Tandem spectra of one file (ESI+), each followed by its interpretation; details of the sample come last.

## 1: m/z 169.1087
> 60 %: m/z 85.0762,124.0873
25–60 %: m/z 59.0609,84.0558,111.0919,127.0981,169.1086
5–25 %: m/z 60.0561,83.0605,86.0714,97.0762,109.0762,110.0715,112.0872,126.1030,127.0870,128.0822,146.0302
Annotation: Tentative composition C7H13N4O+. (p = 0.81). tR 8.3 min.

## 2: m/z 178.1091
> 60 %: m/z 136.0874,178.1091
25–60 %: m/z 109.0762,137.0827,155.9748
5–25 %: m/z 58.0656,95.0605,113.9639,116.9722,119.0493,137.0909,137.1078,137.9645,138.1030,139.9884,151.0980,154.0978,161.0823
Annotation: Ion formula C8H12N5+; adduct and structure open. (p = 0.93). tR 8.3 min.

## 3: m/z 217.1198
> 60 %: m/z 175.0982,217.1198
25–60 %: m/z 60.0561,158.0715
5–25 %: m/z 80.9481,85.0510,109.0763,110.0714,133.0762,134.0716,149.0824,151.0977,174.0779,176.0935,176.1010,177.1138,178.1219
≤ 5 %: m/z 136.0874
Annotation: Ion C10H13N6+, likely [M+H]+ of C10H12N6; structure open. (p = 0.95). tR 8.3 min.

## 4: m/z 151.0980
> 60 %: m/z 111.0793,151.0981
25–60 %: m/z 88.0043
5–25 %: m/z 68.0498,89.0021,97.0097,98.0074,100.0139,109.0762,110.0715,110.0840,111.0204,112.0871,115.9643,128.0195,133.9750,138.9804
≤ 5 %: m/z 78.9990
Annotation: Ion formula C7H11N4+; adduct and structure open. This ion alone may not settle the call. (p = 0.97). tR 8.3 min.
